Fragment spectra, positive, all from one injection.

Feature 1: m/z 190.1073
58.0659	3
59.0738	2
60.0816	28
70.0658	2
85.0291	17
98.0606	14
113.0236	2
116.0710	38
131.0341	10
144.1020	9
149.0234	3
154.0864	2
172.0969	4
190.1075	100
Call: The ion is C8H16NO4+. Observed at 663 s. CE 35.
Fragment ions: 190.1075 = precursor; 172.0969 = C8H14NO3+ loss of H2O; 154.0864 = C8H12NO2+ loss of 2 H2O; 144.1020 = C7H14NO2+ loss of CH2O2; 131.0341 = C5H7O4+ loss of C3H9N; 116.0710 = C5H10NO2+ loss of C3H6O2; 113.0236 = C5H5O3+ loss of C3H11NO; 98.0606 = C5H8NO+ loss of C3H8O3; 85.0291 = C4H5O2+; 70.0658 = C4H8N+; 60.0816 = C3H10N+; 58.0659 = C3H8N+

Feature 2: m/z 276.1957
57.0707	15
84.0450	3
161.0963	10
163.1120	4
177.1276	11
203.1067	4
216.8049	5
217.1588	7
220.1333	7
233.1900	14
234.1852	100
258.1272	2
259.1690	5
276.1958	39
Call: The ion is C17H26NO2+. Observed at 657 s. CE 35.
Fragment ions: 276.1958 = precursor; 234.1852 = C15H24NO+ loss of C2H2O; 233.1900 = C16H25O+ loss of HNCO; 220.1333 = C13H18NO2+ loss of C4H8; 217.1588 = C15H21O+ loss of C2H5NO; 177.1276 = C12H17O+ loss of C5H9NO; 163.1120 = C11H15O+; 161.0963 = C11H13O+; 57.0707 = C4H9+
Possible structures for C17H25NO2 [M+H]+ (probability): CC(C)(C)c1cc(C2CC(=O)N2)cc(C(C)(C)C)c1O (in silico): 0.10; 3-(3,5-ditert-butyl-2-hydroxyphenyl)prop-2-enamide, CC(C)(C)c1cc(C=CC(N)=O)c(O)c(C(C)(C)C)c1: 0.03; not listed: 0.87

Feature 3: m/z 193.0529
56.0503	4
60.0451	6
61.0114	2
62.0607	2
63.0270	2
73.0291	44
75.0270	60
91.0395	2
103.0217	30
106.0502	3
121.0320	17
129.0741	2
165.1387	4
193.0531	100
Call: C7H13O4S+; most likely C7H13O4S as [M]+. No structure assigned. Likely class: Carboxylic acids and derivatives. Observed at 669 s. CE 35.
Fragment ions: 193.0531 = precursor; 121.0320 = C4H9O2S+ loss of C3H4O2; 103.0217 = C4H7OS+ loss of C3H6O3; 75.0270 = C3H7S+; 73.0291 = C3H5O2+
Possible structures for C7H13O4S [M]+ (probability): C[S+](C)CC(=O)OCCC(=O)O (in silico): 0.20; not listed: 0.80

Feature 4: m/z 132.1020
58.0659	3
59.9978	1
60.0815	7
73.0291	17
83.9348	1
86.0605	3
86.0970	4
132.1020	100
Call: The ion is C6H14NO2+. Observed at 661 s. CE 35.
Fragment ions: 132.1020 = precursor; 86.0970 = C5H12N+ loss of CH2O2; 86.0605 = C4H8NO+ loss of C2H6O; 73.0291 = C3H5O2+ loss of C3H9N; 60.0815 = C3H10N+ loss of C3H4O2; 58.0659 = C3H8N+ loss of C3H6O2
Possible structures for C6H14NO2 [M]+ (probability): 2-formyloxyethyl(trimethyl)azanium, C[N+](C)(C)CCOC=O: 0.46; not listed: 0.54

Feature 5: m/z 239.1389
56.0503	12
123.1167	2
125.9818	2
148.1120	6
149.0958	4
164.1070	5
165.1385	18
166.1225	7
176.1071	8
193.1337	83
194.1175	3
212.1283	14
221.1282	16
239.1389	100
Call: The ion is C12H19N2O3+. Observed at 662 s. CE 35.
Fragment ions: 239.1389 = precursor; 221.1282 = C12H17N2O2+ loss of H2O; 212.1283 = C11H18NO3+ loss of HCN; 193.1337 = C11H17N2O+ loss of CH2O2; 176.1071 = C11H14NO+ loss of CH5NO2; 166.1225 = C10H16NO+ loss of C2H3NO2; 165.1385 = C10H17N2+ loss of C2H2O3; 164.1070 = C10H14NO+ loss of C2H5NO2; 149.0958 = C10H13O+ loss of C2H6N2O2; 148.1120 = C10H14N+ loss of C2H5NO3; 56.0503 = C3H6N+
Possible structures for C12H18N2O3 [M+H]+ (probability): O=C(O)C1C2CNCC(C2)C2CCCC(=O)N21: 0.04; 2-amino-6-(2-formyl-5-methylpyrrol-1-yl)hexanoic acid, Cc1ccc(C=O)n1CCCCC(N)C(=O)O (in silico): 0.04; O=C(O)C1CC2(CN1)CC1(CCCC1)NC2=O: 0.03; not listed: 0.89

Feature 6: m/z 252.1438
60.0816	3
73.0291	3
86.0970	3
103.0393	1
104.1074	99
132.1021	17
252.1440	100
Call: Tentative composition C10H22NO6+. Observed at 673 s. CE 35.
Fragment ions: 252.1440 = precursor; 132.1021 = C6H14NO2+; 104.1074 = C5H14NO+

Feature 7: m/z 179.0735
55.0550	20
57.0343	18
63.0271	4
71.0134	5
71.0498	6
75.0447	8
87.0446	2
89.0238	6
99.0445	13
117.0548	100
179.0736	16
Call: Level 2: C7H14O3S | [M+H]+ | C[S+](C)CCC(O)CC(=O)[O-] Regioisomers cannot be ruled out by MS2. Compound class: Organic acids and derivatives > Hydroxy acids and derivatives. Observed at 670 s. CE 35.
Fragment ions: 179.0736 = precursor; 117.0548 = C5H9O3+ loss of C2H6S; 99.0445 = C5H7O2+ loss of C2H8OS; 89.0238 = C3H5O3+ loss of C4H10S; 87.0446 = C4H7O2+ loss of C3H8OS; 75.0447 = C3H7O2+; 71.0498 = C4H7O+; 71.0134 = C3H3O2+; 63.0271 = C2H7S+; 57.0343 = C3H5O+; 55.0550 = C4H7+

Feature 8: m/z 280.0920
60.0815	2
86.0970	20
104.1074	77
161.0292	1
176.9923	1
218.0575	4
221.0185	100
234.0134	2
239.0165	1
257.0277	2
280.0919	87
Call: [M+Na]+ of C8H20NO6P: Glycero-3-phosphocholine, C[N+](C)(C)CCOP(=O)([O-])OCC(O)CO. Observed at 680 s. CE 35.
Fragment ions: 280.0919 = precursor; 221.0185 = C5H11NaO6P+ from *CCOP(=O)([O-])OCC(O)CO; 104.1074 = C5H14NO+ choline; 86.0970 = C5H12N+
Possible structures for C8H20NO6P [M+Na]+ (probability): Glycero-3-phosphocholine, C[N+](C)(C)CCOP(=O)([O-])OCC(O)CO: 0.98; not listed: 0.02

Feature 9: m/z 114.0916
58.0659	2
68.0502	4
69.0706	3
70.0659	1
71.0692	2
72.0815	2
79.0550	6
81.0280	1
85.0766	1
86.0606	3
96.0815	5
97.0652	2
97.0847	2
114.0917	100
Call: The ion is C6H12NO+. Observed at 664 s. CE 35.
Fragment ions: 114.0917 = precursor; 97.0652 = C6H9O+ loss of NH3; 96.0815 = C6H10N+ loss of H2O; 86.0606 = C4H8NO+ loss of C2H4; 79.0550 = C6H7+ loss of H2O + NH3; 72.0815 = C4H10N+ loss of C2H2O; 70.0659 = C4H8N+ loss of C2H4O; 69.0706 = C5H9+ loss of CH3NO; 68.0502 = C4H6N+ loss of C2H6O; 58.0659 = C3H8N+ loss of C3H4O

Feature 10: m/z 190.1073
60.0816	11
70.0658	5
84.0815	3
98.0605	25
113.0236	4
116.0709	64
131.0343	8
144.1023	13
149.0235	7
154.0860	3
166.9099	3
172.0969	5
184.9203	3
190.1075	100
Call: The ion is C8H16NO4+. Observed at 674 s. CE 35.
Fragment ions: 190.1075 = precursor; 172.0969 = C8H14NO3+ loss of H2O; 154.0860 = C8H12NO2+ loss of 2 H2O; 144.1023 = C7H14NO2+ loss of CH2O2; 131.0343 = C5H7O4+ loss of C3H9N; 116.0709 = C5H10NO2+ loss of C3H6O2; 113.0236 = C5H5O3+ loss of C3H11NO; 98.0605 = C5H8NO+ loss of C3H8O3; 84.0815 = C5H10N+; 70.0658 = C4H8N+; 60.0816 = C3H10N+

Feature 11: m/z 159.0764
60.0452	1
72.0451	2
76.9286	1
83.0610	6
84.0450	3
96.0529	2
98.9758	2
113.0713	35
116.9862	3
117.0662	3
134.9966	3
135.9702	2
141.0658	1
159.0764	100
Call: [M+H]+ of 5-hydroxyectoine (C6H10N2O3); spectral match. CC1=NC(C(=O)O)C(O)CN1. Observed at 683 s. CE 35.
Fragment ions: 159.0764 = precursor; 141.0658 = C6H9N2O2+ loss of H2O; 117.0662 = C4H9N2O2+ loss of C2H2O; 113.0713 = C5H9N2O+ loss of CH2O2; 84.0450 = C4H6NO+ loss of C2H5NO2; 83.0610 = C4H7N2+ loss of C2H4O3; 72.0451 = C3H6NO+ loss of C3H5NO2; 60.0452 = C2H6NO+ loss of C4H5NO2

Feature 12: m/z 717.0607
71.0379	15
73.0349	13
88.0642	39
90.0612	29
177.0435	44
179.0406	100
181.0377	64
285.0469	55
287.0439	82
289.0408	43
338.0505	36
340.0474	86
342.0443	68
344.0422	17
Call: No annotation. Observed at 656 s. CE 35.

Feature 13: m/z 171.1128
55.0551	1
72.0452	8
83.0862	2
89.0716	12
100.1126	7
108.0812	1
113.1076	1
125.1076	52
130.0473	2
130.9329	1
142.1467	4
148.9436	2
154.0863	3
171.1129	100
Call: C8H15N2O2+; most likely C8H14N2O2 as [M+H]+. No structure assigned. Likely class: Carboxylic acids and derivatives. Observed at 685 s. CE 35.
Fragment ions: 171.1129 = precursor; 154.0863 = C8H12NO2+ loss of NH3; 125.1076 = C7H13N2+ loss of CH2O2; 100.1126 = C6H14N+ loss of C2HNO2; 89.0716 = C3H9N2O+ loss of C5H6O; 83.0862 = C6H11+ loss of C2H4N2O2; 72.0452 = C3H6NO+ loss of C5H9NO

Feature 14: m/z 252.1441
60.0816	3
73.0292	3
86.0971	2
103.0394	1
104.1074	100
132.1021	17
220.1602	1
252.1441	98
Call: Tentative composition C10H22NO6+. Observed at 684 s. CE 35.
Fragment ions: 252.1441 = precursor; 132.1021 = C6H14NO2+; 104.1074 = C5H14NO+

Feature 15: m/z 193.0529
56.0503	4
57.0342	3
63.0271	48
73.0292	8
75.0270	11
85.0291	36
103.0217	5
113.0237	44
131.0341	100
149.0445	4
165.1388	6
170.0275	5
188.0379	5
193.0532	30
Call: The ion is C7H13O4S+. Observed at 692 s. CE 35.
Fragment ions: 193.0532 = precursor; 131.0341 = C5H7O4+ loss of C2H6S; 113.0237 = C5H5O3+ loss of C2H8OS; 103.0217 = C4H7OS+ loss of C3H6O3; 85.0291 = C4H5O2+; 75.0270 = C3H7S+; 73.0292 = C3H5O2+; 63.0271 = C2H7S+

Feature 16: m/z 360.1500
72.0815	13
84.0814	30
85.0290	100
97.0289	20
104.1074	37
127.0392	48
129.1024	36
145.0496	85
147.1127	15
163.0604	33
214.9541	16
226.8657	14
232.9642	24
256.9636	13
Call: The ion is C12H26NO11+. Likely class: Organooxygen compounds. Observed at 690 s. CE 35.
Fragment ions: 163.0604 = C6H11O5+; 145.0496 = C6H9O4+; 127.0392 = C6H7O3+; 97.0289 = C5H5O2+; 85.0290 = C4H5O2+

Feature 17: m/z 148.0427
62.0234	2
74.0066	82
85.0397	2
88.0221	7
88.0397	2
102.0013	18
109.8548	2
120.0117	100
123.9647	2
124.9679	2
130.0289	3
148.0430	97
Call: The ion is C5H10NO2S+. Likely class: Carboxylic acids and derivatives. Observed at 684 s. CE 35.
Fragment ions: 148.0430 = precursor; 120.0117 = C3H6NO2S+ loss of C2H4; 102.0013 = C3H4NOS+ loss of C2H6O; 88.0221 = C3H6NS+ loss of C2H4O2; 74.0066 = C2H4NS+ loss of C3H6O2
Possible structures for C5H9NO2S [M+H]+ (probability): ethyl 2-(methylamino)-2-sulfanylideneacetate, CCOC(=O)C(=S)NC: 0.10; not listed: 0.90

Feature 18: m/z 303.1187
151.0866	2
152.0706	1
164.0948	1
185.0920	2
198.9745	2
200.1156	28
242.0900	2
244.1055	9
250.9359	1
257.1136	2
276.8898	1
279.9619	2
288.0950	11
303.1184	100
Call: C12H19N2O7+; most likely C12H18N2O7 as [M+H]+. No structure assigned. Likely class: Carboxylic acids and derivatives. Observed at 686 s. CE 35.
Fragment ions: 303.1184 = precursor; 257.1136 = C11H17N2O5+ loss of CH2O2; 244.1055 = C10H16N2O5+•; 185.0920 = C8H13N2O3+; 152.0706 = C8H10NO2+; 151.0866 = C8H11N2O+
Possible structures for C12H18N2O7 [M+H]+ (probability): Mycosporine-2-glycine, COC1=C(NCC(=O)O)CC(O)(CO)CC1=NCC(=O)O: 0.35; CNC1=C(OC)C(=NC(C(=O)O)C(=O)O)CC(O)(CO)C1 (in silico): 0.05; CCN=C1CC(O)(C(=O)O)C(O)C(NCC(=O)O)=C1OC (in silico): 0.03; not listed: 0.57

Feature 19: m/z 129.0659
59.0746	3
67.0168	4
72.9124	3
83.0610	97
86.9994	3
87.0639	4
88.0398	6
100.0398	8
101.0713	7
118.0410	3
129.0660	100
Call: C5H9N2O2+; most likely C5H8N2O2 as [M+H]+. No structure assigned. Likely class: Carboxylic acids and derivatives. Observed at 657 s. CE 35.
Fragment ions: 129.0660 = precursor; 101.0713 = C4H9N2O+ loss of CO; 100.0398 = C4H6NO2+ loss of CH3N; 88.0398 = C3H6NO2+ loss of C2H3N; 83.0610 = C4H7N2+ loss of CH2O2
Possible structures for C5H8N2O2 [M+H]+ (probability): 1,2,5,6-tetrahydropyrimidine-6-carboxylic acid, O=C(O)C1CC=NCN1: 0.10; 1,2,3,6-tetrahydropyrazine-2-carboxylic acid, O=C(O)C1CN=CCN1: 0.08; not listed: 0.82

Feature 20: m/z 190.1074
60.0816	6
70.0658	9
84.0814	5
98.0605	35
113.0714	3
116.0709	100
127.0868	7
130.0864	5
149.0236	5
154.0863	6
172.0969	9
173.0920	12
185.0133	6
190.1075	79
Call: The ion is C8H16NO4+. Likely class: Carboxylic acids and derivatives. Observed at 686 s. CE 35.
Fragment ions: 190.1075 = precursor; 172.0969 = C8H14NO3+ loss of H2O; 154.0863 = C8H12NO2+ loss of 2 H2O; 130.0864 = C6H12NO2+ loss of C2H4O2; 116.0709 = C5H10NO2+ loss of C3H6O2; 98.0605 = C5H8NO+ loss of C3H8O3; 84.0814 = C5H10N+; 70.0658 = C4H8N+; 60.0816 = C3H10N+

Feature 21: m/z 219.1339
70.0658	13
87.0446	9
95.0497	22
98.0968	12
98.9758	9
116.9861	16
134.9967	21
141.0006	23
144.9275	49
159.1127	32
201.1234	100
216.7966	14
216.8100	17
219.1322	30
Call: The ion is C9H19N2O4+. Observed at 680 s. CE 35.
Fragment ions: 219.1322 = precursor; 201.1234 = C9H17N2O3+ loss of H2O; 159.1127 = C7H15N2O2+ loss of C2H4O2; 98.0968 = C6H12N+; 95.0497 = C6H7O+; 87.0446 = C4H7O2+; 70.0658 = C4H8N+

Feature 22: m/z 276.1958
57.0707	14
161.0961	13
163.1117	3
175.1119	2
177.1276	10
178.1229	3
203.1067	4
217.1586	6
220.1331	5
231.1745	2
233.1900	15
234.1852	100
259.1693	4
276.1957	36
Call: The ion is C17H26NO2+. Observed at 679 s. CE 35.
Fragment ions: 276.1957 = precursor; 259.1693 = C17H23O2+ loss of NH3; 234.1852 = C15H24NO+ loss of C2H2O; 233.1900 = C16H25O+ loss of HNCO; 220.1331 = C13H18NO2+ loss of C4H8; 217.1586 = C15H21O+ loss of C2H5NO; 177.1276 = C12H17O+ loss of C5H9NO; 161.0961 = C11H13O+; 57.0707 = C4H9+

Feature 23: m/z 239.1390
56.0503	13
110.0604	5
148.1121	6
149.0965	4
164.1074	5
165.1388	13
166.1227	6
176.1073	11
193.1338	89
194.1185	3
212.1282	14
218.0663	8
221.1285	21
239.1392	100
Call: The ion is C12H19N2O3+. Likely class: Carboxylic acids and derivatives. Observed at 693 s. CE 35.
Fragment ions: 239.1392 = precursor; 221.1285 = C12H17N2O2+ loss of H2O; 212.1282 = C11H18NO3+ loss of HCN; 193.1338 = C11H17N2O+ loss of CH2O2; 176.1073 = C11H14NO+ loss of CH5NO2; 166.1227 = C10H16NO+ loss of C2H3NO2; 165.1388 = C10H17N2+ loss of C2H2O3; 164.1074 = C10H14NO+ loss of C2H5NO2; 149.0965 = C10H13O+ loss of C2H6N2O2; 148.1121 = C10H14N+ loss of C2H5NO3; 110.0604 = C6H8NO+; 56.0503 = C3H6N+

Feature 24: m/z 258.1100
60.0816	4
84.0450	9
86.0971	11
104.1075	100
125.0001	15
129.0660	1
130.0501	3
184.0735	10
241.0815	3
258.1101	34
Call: [M]+ of Glycero-3-phosphocholine (C8H21NO6P); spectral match. OP(=O)(OCC[N+](C)(C)C)OCC(O)CO Stereochemistry is not determined. Belongs to Lipids and lipid-like molecules / Glycerophospholipids. Observed at 667 s. CE 35.
Fragment ions: 258.1101 = precursor; 184.0735 = C5H15NO4P+ loss of C3H6O2; 125.0001 = C2H6O4P+; 104.1075 = C5H14NO+; 86.0971 = C5H12N+; 60.0816 = C3H10N+

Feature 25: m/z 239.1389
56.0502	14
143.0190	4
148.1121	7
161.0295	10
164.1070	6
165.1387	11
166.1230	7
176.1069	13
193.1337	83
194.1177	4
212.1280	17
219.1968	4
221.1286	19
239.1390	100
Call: The ion is C12H19N2O3+. Likely class: Carboxylic acids and derivatives. Observed at 675 s. CE 35.
Fragment ions: 239.1390 = precursor; 221.1286 = C12H17N2O2+ loss of H2O; 212.1280 = C11H18NO3+ loss of HCN; 194.1177 = C11H16NO2+ loss of CH3NO; 193.1337 = C11H17N2O+ loss of CH2O2; 176.1069 = C11H14NO+ loss of CH5NO2; 166.1230 = C10H16NO+ loss of C2H3NO2; 165.1387 = C10H17N2+ loss of C2H2O3; 164.1070 = C10H14NO+ loss of C2H5NO2; 148.1121 = C10H14N+ loss of C2H5NO3; 56.0502 = C3H6N+
Possible structures for C12H18N2O3 [M+H]+ (probability): O=C(O)C1C2CNCC(C2)C2CCCC(=O)N21: 0.04; 2-amino-6-(2-formyl-5-methylpyrrol-1-yl)hexanoic acid, Cc1ccc(C=O)n1CCCCC(N)C(=O)O (in silico): 0.04; O=C(O)C1CC2(CN1)CC1(CCCC1)NC2=O: 0.03; not listed: 0.89

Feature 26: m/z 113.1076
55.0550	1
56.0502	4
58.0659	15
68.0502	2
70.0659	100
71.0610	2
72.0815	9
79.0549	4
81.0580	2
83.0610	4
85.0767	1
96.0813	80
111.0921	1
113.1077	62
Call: C6H13N2+; most likely C6H12N2 as [M+H]+. No structure assigned. Observed at 684 s. CE 35.
Fragment ions: 113.1077 = precursor; 96.0813 = C6H10N+ loss of NH3; 83.0610 = C4H7N2+ loss of C2H6; 72.0815 = C4H10N+ loss of C2H3N; 70.0659 = C4H8N+ loss of C2H5N; 58.0659 = C3H8N+ loss of C3H5N

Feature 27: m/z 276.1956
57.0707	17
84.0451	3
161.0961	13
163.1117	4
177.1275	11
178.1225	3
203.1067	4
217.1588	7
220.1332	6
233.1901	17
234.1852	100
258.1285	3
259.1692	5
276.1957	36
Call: The ion is C17H26NO2+. Observed at 668 s. CE 35.
Fragment ions: 276.1957 = precursor; 259.1692 = C17H23O2+ loss of NH3; 234.1852 = C15H24NO+ loss of C2H2O; 233.1901 = C16H25O+ loss of HNCO; 220.1332 = C13H18NO2+ loss of C4H8; 217.1588 = C15H21O+ loss of C2H5NO; 177.1275 = C12H17O+ loss of C5H9NO; 161.0961 = C11H13O+; 57.0707 = C4H9+
Possible structures for C17H25NO2 [M+H]+ (probability): CC(C)(C)c1cc(C2CC(=O)N2)cc(C(C)(C)C)c1O (in silico): 0.10; 3-(3,5-ditert-butyl-2-hydroxyphenyl)prop-2-enamide, CC(C)(C)c1cc(C=CC(N)=O)c(O)c(C(C)(C)C)c1: 0.03; not listed: 0.87

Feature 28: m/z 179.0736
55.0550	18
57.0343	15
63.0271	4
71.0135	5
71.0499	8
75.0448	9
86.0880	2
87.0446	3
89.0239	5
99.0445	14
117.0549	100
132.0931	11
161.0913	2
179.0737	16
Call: Level 2: C7H14O3S | [M+H]+ | C[S+](C)CCC(O)CC(=O)[O-] Regioisomers cannot be ruled out by MS2. (Organic acids and derivatives / Hydroxy acids and derivatives). Observed at 659 s. CE 35.
Fragment ions: 179.0737 = precursor; 117.0549 = C5H9O3+ loss of C2H6S; 99.0445 = C5H7O2+ loss of C2H8OS; 89.0239 = C3H5O3+ loss of C4H10S; 87.0446 = C4H7O2+ loss of C3H8OS; 75.0448 = C3H7O2+; 71.0499 = C4H7O+; 71.0135 = C3H3O2+; 63.0271 = C2H7S+; 57.0343 = C3H5O+; 55.0550 = C4H7+

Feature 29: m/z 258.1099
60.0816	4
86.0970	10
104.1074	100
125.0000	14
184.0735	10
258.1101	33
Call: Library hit: Glycero-3-phosphocholine; C8H21NO6P; [M]+; OP(=O)(OCC[N+](C)(C)C)OCC(O)CO. Isomers are not excluded. Observed at 678 s. CE 35.
Fragment ions: 258.1101 = precursor; 184.0735 = C5H15NO4P+ loss of C3H6O2; 125.0000 = C2H6O4P+; 104.1074 = C5H14NO+; 86.0970 = C5H12N+; 60.0816 = C3H10N+

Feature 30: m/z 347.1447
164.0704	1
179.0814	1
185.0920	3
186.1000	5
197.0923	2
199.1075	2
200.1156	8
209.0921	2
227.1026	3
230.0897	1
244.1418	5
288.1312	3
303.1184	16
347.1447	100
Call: Level 2: Porphyra-334 | C14H22N2O8 | [M+H]+ | COC1=C(NC(C(=O)O)C(C)O)CC(O)(CO)CC1=NCC(=O)O. Observed at 674 s. CE 35.
Fragment ions: 347.1447 = precursor; 227.1026 = C10H15N2O4+; 209.0921 = C10H13N2O3+; 199.1075 = C9H15N2O3+; 197.0923 = C9H13N2O3+; 185.0920 = C8H13N2O3+

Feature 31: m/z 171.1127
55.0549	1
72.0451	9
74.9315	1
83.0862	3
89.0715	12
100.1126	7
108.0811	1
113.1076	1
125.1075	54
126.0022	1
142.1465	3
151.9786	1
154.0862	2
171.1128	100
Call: C8H15N2O2+; most likely C8H14N2O2 as [M+H]+. No structure assigned. Likely class: Carboxylic acids and derivatives. Observed at 674 s. CE 35.
Fragment ions: 171.1128 = precursor; 125.1075 = C7H13N2+ loss of CH2O2; 100.1126 = C6H14N+ loss of C2HNO2; 89.0715 = C3H9N2O+ loss of C5H6O; 83.0862 = C6H11+ loss of C2H4N2O2; 72.0451 = C3H6NO+ loss of C5H9NO
Possible structures for C8H14N2O2 [M+H]+ (probability): 2-(2-cyanoethylamino)-3-methylbutanoic acid, CC(C)C(NCCC#N)C(=O)O: 0.08; CC1=NCCCCC(C(=O)O)N1: 0.06; CC1=NC(C(=O)O)CC(C)(C)N1 (in silico): 0.03; not listed: 0.83

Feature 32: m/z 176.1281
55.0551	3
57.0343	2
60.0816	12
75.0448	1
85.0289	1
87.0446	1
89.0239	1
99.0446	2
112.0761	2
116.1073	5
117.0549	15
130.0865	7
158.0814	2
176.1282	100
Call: The ion is C8H18NO3+. Observed at 660 s. CE 35.
Fragment ions: 176.1282 = precursor; 130.0865 = C6H12NO2+ loss of C2H6O; 117.0549 = C5H9O3+ loss of C3H9N; 116.1073 = C6H14NO+ loss of C2H4O2; 112.0761 = C6H10NO+ loss of C2H8O2; 99.0446 = C5H7O2+ loss of C3H11NO; 89.0239 = C3H5O3+ loss of C5H13N; 87.0446 = C4H7O2+ loss of C4H11NO; 85.0289 = C4H5O2+ loss of C4H13NO; 75.0448 = C3H7O2+; 60.0816 = C3H10N+; 57.0343 = C3H5O+; 55.0551 = C4H7+
Possible structures for C8H18NO3 [M]+ (probability): (4-carboxy-3-hydroxybutyl)-trimethylazanium, C[N+](C)(C)CCC(O)CC(=O)O: 0.30; not listed: 0.70

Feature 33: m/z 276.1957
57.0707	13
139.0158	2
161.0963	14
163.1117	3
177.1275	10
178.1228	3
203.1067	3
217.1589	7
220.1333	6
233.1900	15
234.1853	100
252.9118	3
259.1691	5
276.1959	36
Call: The ion is C17H26NO2+. Observed at 691 s. CE 35.
Fragment ions: 276.1959 = precursor; 259.1691 = C17H23O2+ loss of NH3; 234.1853 = C15H24NO+ loss of C2H2O; 233.1900 = C16H25O+ loss of HNCO; 220.1333 = C13H18NO2+ loss of C4H8; 217.1589 = C15H21O+ loss of C2H5NO; 177.1275 = C12H17O+ loss of C5H9NO; 161.0963 = C11H13O+; 57.0707 = C4H9+

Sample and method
Instrument: Q Exactive
Setting: Puget Sound seawater, 8 m depth, summer
Dose: 90 nM
Material: marine particulate matter on filter
Treatment: 13C7,15N-labelled homarine
Method: HILIC positive mode DDA
Time: 24 hours
Latitude and longitude as deposited: 48.15 N, 123.01 W
Dataset: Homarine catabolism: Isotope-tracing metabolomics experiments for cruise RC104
